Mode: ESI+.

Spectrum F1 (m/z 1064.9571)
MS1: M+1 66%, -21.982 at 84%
81.070 | 460 C6H9+; 83.086 | 303 C6H11+; 85.102 | 112 C6H13+; 93.070 | 137 C7H9+;
95.086 | 548 C7H11+; 97.101 | 249 C7H13+; 105.070 | 105 C8H9+; 107.086 | 145 C8H11+;
109.101 | 352 C8H13+; 111.117 | 146 C8H15+; 119.085 | 107 C9H11+; 121.101 | 259 C9H13+;
123.117 | 220 C9H15+; 131.085 | 159 C10H11+; 133.101 | 104 C10H13+; 135.117 | 201 C10H15+;
145.101 | 97 C11H13+; 149.132 | 113 C11H17+; 265.253 | 188 C18H33O+; 339.289 | 140 C21H39O3+;
343.299 | 118 C24H39O+; 453.410 | 109 C32H53O+; 577.518 | 436; 603.531 | 101;
605.549 | 203 C39H73O4+; 653.549 | 246 C43H73O4+; 655.566 | 140 C43H75O4+; 681.579 | 288;
687.626 | 355; 713.646 | 146 C47H85O4+; 715.657 | 319; 737.639 | 145;
763.659 | 126 C51H87O4+; 765.674 | 999 C51H89O4+; 791.688 | 365; 1047.919 | 93
Call: Likely formula C69H122O6 ([M+NH4]+, ion C69H126NO6+). Class: Glycerolipids. Confidence 0.90. RT = 18.3 min CE 25.

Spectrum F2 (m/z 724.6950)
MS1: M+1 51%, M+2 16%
95.086 | 44 C7H11+; 97.101 | 33; 109.101 | 51 C8H13+; 121.101 | 31;
135.117 | 95 C10H15+; 147.116 | 107 C11H15+; 149.132 | 54 C11H17+; 161.132 | 134 C12H17+;
175.148 | 60 C13H19+; 189.164 | 40 C14H21+; 203.179 | 46 C15H23+; 215.179 | 45 C16H23+;
233.226 | 45 C17H29+; 243.210 | 63 C18H27+; 259.241 | 45; 287.273 | 34;
369.351 | 999 C27H45+
Call: Fragments are those of a cholesteryl ester. Mass fits CE 22:1, C49H86O2, as [M+NH4]+. The chain is known only by its carbons and double bonds. RT = 18.4 min CE 25.

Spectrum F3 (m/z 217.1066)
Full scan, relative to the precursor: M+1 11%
80.948 | 173; 81.070 | 93 C6H9+ loss of C4H8O5; 83.049 | 27; 83.086 | 61 C6H11+ loss of C4H6O5;
85.065 | 24; 89.060 | 61 C4H9O2+ loss of C6H8O3; 90.977 | 63; 93.070 | 29 C7H9+ loss of C3H8O5;
95.086 | 106 C7H11+ loss of C3H6O5; 101.060 | 41 C5H9O2+ loss of C5H8O3; 105.070 | 36 C8H9+ loss of C2H8O5; 107.086 | 119 C8H11+ loss of C2H6O5;
109.101 | 103 C8H13+ loss of C2H4O5; 111.044 | 286 C6H7O2+ loss of C4H10O3; 119.086 | 49 C9H11+ loss of CH6O5; 121.101 | 175 C9H13+ loss of CH4O5;
123.117 | 54; 129.055 | 92 C6H9O3+ loss of C4H8O2; 133.101 | 85; 135.117 | 271;
143.070 | 40 C7H11O3+ loss of C3H6O2; 147.116 | 121; 149.132 | 34; 155.070 | 702 C8H11O3+ loss of C2H6O2;
161.132 | 188; 173.080 | 582 C8H13O4+ loss of C2H4O; 175.148 | 46; 189.163 | 23;
199.096 | 102 C10H15O4+ loss of H2O; 217.106 | 999 C10H17O5+ precursor
Call: Tentative composition C10H17O5+. Confidence 0.80. RT = 18.4 min CE 25.

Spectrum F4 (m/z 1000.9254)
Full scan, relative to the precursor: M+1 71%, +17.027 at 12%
81.070 | 86 C6H9+; 83.086 | 96 C6H11+; 95.086 | 125 C7H11+; 97.101 | 93 C7H13+;
109.101 | 85 C8H13+; 111.117 | 40 C8H15+; 121.101 | 50 C9H13+; 123.117 | 44 C9H15+;
135.117 | 54 C10H15+; 149.133 | 30; 265.252 | 87 C18H33O+; 363.361 | 39;
589.517 | 111; 591.531 | 41; 603.534 | 431 C39H71O4+; 617.549 | 225 C40H73O4+;
631.566 | 30; 645.581 | 36; 673.612 | 78 C44H81O4+; 687.628 | 190 C45H83O4+;
701.643 | 999 C46H85O4+; 715.658 | 99; 729.670 | 34
Call: Lipid: TG 61:3 (C64H118O6, [M+NH4]+). Only the total of carbons and double bonds is known. RT = 18.3 min CE 25.

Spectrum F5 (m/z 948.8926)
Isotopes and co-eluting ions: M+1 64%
81.070 | 158 C6H9+; 83.086 | 133 C6H11+; 85.102 | 90 C6H13+; 95.086 | 229 C7H11+;
97.101 | 123 C7H13+; 109.101 | 144 C8H13+; 111.117 | 70 C8H15+; 121.101 | 38;
123.117 | 96 C9H15+; 135.117 | 52 C10H15+; 137.132 | 56 C10H17+; 151.148 | 30;
239.236 | 72 C16H31O+; 265.252 | 52 C18H33O+; 537.487 | 60 C34H65O4+; 549.487 | 146 C35H65O4+;
551.502 | 238 C35H67O4+; 563.502 | 386 C36H67O4+; 565.518 | 147; 577.518 | 346 C37H69O4+;
579.533 | 45 C37H71O4+; 591.535 | 119 C38H71O4+; 593.550 | 34; 605.548 | 57;
619.565 | 71 C40H75O4+; 633.577 | 73; 635.593 | 66; 647.596 | 158 C42H79O4+;
649.610 | 649; 661.612 | 244 C43H81O4+; 663.628 | 144 C43H83O4+; 675.627 | 999 C44H83O4+;
677.643 | 115 C44H85O4+; 689.644 | 177 C45H85O4+; 703.658 | 82 C46H87O4+
Call: [M+NH4]+ of TG 57:1, C60H114O6 (rule-based lipid annotation). RT = 18.4 min CE 25.

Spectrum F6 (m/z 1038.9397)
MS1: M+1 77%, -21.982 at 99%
81.070 | 441 C6H9+; 83.086 | 280 C6H11+; 85.102 | 107 C6H13+; 93.070 | 164 C7H9+;
95.086 | 510 C7H11+; 97.101 | 229 C7H13+; 105.070 | 98 C8H9+; 107.086 | 131 C8H11+;
109.101 | 341 C8H13+; 111.117 | 149 C8H15+; 121.101 | 331 C9H13+; 123.117 | 199 C9H15+;
135.117 | 211 C10H15+; 149.132 | 111 C11H17+; 265.251 | 162; 289.253 | 111 C20H33O+;
317.283 | 111; 339.289 | 166 C21H39O3+; 627.533 | 470 C41H71O4+; 629.547 | 199;
631.565 | 124 C41H75O4+; 653.549 | 104; 655.565 | 516 C43H75O4+; 657.581 | 140 C43H77O4+;
659.598 | 116 C43H79O4+; 661.610 | 102; 683.592 | 129; 685.612 | 241 C45H81O4+;
687.628 | 628 C45H83O4+; 689.644 | 215 C45H85O4+; 711.628 | 147 C47H83O4+; 713.644 | 309 C47H85O4+;
715.659 | 487 C47H87O4+; 739.659 | 999 C49H87O4+; 741.673 | 102; 765.673 | 172
Call: Likely formula C67H120O6 ([M+NH4]+, ion C67H124NO6+). Class: Glycerolipids. Confidence 0.98. RT = 18.3 min CE 25.

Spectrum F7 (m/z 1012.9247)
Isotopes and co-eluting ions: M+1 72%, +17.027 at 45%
81.070 | 220 C6H9+; 83.086 | 176 C6H11+; 85.101 | 59 C6H13+; 93.070 | 66 C7H9+;
95.086 | 312 C7H11+; 97.102 | 160 C7H13+; 107.085 | 71 C8H11+; 109.101 | 199 C8H13+;
111.117 | 90 C8H15+; 121.101 | 152 C9H13+; 123.117 | 119 C9H15+; 135.117 | 135 C10H15+;
137.132 | 66 C10H17+; 149.132 | 61 C11H17+; 161.132 | 48 C12H17+; 265.252 | 127 C18H33O+;
289.252 | 91; 339.289 | 150 C21H39O3+; 423.381 | 49; 599.503 | 78 C39H67O4+;
601.518 | 329 C39H69O4+; 603.532 | 208; 627.534 | 259 C41H71O4+; 629.549 | 308 C41H73O4+;
631.566 | 71 C41H75O4+; 657.579 | 75; 659.596 | 103 C43H79O4+; 661.611 | 141;
685.613 | 103 C45H81O4+; 687.628 | 462 C45H83O4+; 689.642 | 386; 711.630 | 53 C47H83O4+;
713.643 | 999 C47H85O4+; 715.659 | 479 C47H87O4+; 739.656 | 109; 741.677 | 70 C49H89O4+
Call: [M+NH4]+ of TG 62:4, C65H118O6 (rule-based lipid annotation). RT = 18.4 min CE 25.

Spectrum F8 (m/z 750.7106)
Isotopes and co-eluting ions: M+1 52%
81.070 | 30; 95.086 | 44 C7H11+; 109.101 | 56 C8H13+; 111.117 | 30;
121.101 | 35; 123.117 | 34; 135.117 | 92 C10H15+; 147.116 | 121 C11H15+;
149.132 | 51 C11H17+; 161.132 | 131 C12H17+; 175.148 | 71 C13H19+; 189.164 | 44 C14H21+;
203.179 | 46 C15H23+; 215.179 | 37; 229.195 | 35; 233.226 | 36;
243.210 | 60; 257.225 | 35; 259.242 | 39; 287.272 | 43;
369.351 | 999 C27H45+
Call: Fragments are those of a cholesteryl ester. Mass fits CE 24:2, C51H88O2, as [M+NH4]+. Double-bond position and branching are not determined. RT = 18.4 min CE 25.

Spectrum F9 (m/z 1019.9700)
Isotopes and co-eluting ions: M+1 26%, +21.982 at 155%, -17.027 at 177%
81.070 | 52 C6H9+; 90.977 | 38; 95.086 | 44 C7H11+; 102.128 | 999 C6H16N+;
103.131 | 92; 109.101 | 32; 624.504 | 34; 625.510 | 31;
715.652 | 38; 734.618 | 31; 735.627 | 31; 736.627 | 101;
737.631 | 91; 739.648 | 33; 762.645 | 80; 951.812 | 36
Call: Composition C64H127N2O6+; not identified further. This ion alone may not settle the call. Confidence 0.92. RT = 18.3 min CE 25.

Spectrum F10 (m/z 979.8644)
81.070 | 7 C6H9+; 83.086 | 7 C6H11+; 88.112 | 6; 95.086 | 10 C7H11+;
97.101 | 7 C7H13+; 109.101 | 7 C8H13+; 577.518 | 12 C35H70NaO4+; 585.485 | 8 C36H66NaO4+;
591.535 | 9 C38H71O4+; 599.500 | 22 C37H68NaO4+; 613.515 | 16 C38H70NaO4+; 625.515 | 6 C39H70NaO4+;
675.627 | 23; 683.594 | 6 C43H80NaO4+; 687.622 | 5; 697.609 | 38 C44H82NaO4+;
701.643 | 12; 709.610 | 9 C45H82NaO4+; 723.624 | 23; 979.863 | 999 C62H116NaO6+ precursor
Call: Likely formula C62H116O6 ([M+Na]+, ion C62H116NaO6+). Class: Glycerolipids. Confidence 0.97. RT = 18.4 min CE 25.

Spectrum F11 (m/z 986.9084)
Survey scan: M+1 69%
81.070 | 83 C6H9+; 83.086 | 75 C6H11+; 95.086 | 112 C7H11+; 97.102 | 70 C7H13+;
109.101 | 76 C8H13+; 111.117 | 46 C8H15+; 121.101 | 66 C9H13+; 123.117 | 38;
135.117 | 50 C10H15+; 247.242 | 30; 265.252 | 89; 349.346 | 43 C24H45O+;
575.502 | 85; 577.515 | 42; 601.517 | 75; 603.534 | 454 C39H71O4+;
631.564 | 61; 659.593 | 79; 661.611 | 36; 685.610 | 35;
687.627 | 999 C45H83O4+; 689.643 | 105 C45H85O4+; 713.644 | 57 C47H85O4+; 715.659 | 72 C47H87O4+
Call: [M+NH4]+ of TG 60:3, C63H116O6 (rule-based lipid annotation). Sum composition; the individual chains are not resolved. RT = 18.3 min CE 25.

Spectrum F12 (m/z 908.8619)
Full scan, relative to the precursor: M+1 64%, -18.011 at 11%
81.070 | 84 C6H9+; 83.086 | 73 C6H11+; 85.102 | 105 C6H13+; 95.086 | 138 C7H11+;
97.101 | 89 C7H13+; 109.101 | 107 C8H13+; 111.117 | 49 C8H15+; 123.117 | 68 C9H15+;
137.132 | 37; 239.236 | 64 C16H31O+; 267.267 | 47; 523.471 | 263 C33H63O4+;
551.502 | 271 C35H67O4+; 579.534 | 274 C37H71O4+; 607.565 | 999 C39H75O4+; 635.596 | 834 C41H79O4+;
663.626 | 229
Call: [M+NH4]+ of TG 54:0, C57H110O6 (rule-based lipid annotation). Sum composition; the individual chains are not resolved. RT = 18.3 min CE 25.

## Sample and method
Organism or sample type: Homo sapiens
Acquired on: ABI Sciex 6600 TripleTOF
Strain: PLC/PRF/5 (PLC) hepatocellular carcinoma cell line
Genotype: wild type
Material: Cultured cells
Run details: chromatography: HILIC; ACQUITY UPLC BEH Amide (100 x 2.1mm,1.7um)
Project: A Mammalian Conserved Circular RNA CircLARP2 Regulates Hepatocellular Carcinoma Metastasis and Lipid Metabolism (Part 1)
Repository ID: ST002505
